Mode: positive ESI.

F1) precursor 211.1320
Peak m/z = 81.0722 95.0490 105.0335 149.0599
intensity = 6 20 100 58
label = - [C6H7O+] [C7H5O+] [C9H9O2+ loss of C3H10O]
Call: Ion C12H19O3+, likely [M+H]+ of C12H18O3; structure open. Confidence 0.98. RT = 4.9 min.
Possible structures for C12H18O3 [M+H]+ (probability): 0.13 2,2-diethoxyethoxybenzene, CCOC(COc1ccccc1)OCC | 0.03 [diethoxy(methoxy)methyl]benzene, CCOC(OC)(OCC)c1ccccc1 | 0.84 something else

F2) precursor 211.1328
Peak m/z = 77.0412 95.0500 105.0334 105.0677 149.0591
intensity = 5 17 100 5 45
label = - [C6H7O+] [C7H5O+] - [C9H9O2+ loss of C3H10O]
Call: Ion C12H19O3+, likely [M+H]+ of C12H18O3; structure open. Confidence 0.98. RT = 5.0 min.
Possible structures for C12H18O3 [M+H]+ (probability): 0.13 2,2-diethoxyethoxybenzene, CCOC(COc1ccccc1)OCC | 0.03 [diethoxy(methoxy)methyl]benzene, CCOC(OC)(OCC)c1ccccc1 | 0.84 something else

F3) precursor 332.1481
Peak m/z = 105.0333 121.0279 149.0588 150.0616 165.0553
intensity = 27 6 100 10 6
label = [C7H5O+ benzoyl] [C7H5O2+] [C9H9O2+] - [C9H9O3+]
Call: Diethylene glycol dibenzoate, O=C(OCCOCCOC(=O)c1ccccc1)c1ccccc1; C18H18O5, [M+NH4]+. No standard was run. Class: Benzene and substituted derivatives. Confidence 0.97. RT = 5.1 min.
Possible structures for C18H18O5 [M+NH4]+ (probability): 0.97 Diethylene glycol dibenzoate, O=C(OCCOCCOC(=O)c1ccccc1)c1ccccc1 | 0.03 something else

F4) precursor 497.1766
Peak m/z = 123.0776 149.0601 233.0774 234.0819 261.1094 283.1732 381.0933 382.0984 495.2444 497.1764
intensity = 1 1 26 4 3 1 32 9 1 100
label = - - [C11H14NaO4+] - [C13H18NaO4+] - [C19H18NaO7+] - - [C25H30NaO9+ precursor]
Call: Ion C25H30NaO9+, likely [M+Na]+ of C25H30O9; structure open. Class: Benzene and substituted derivatives. Confidence 0.92. RT = 5.6 min

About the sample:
Sample origin: Homo sapiens
MS platform: maXis
Preparation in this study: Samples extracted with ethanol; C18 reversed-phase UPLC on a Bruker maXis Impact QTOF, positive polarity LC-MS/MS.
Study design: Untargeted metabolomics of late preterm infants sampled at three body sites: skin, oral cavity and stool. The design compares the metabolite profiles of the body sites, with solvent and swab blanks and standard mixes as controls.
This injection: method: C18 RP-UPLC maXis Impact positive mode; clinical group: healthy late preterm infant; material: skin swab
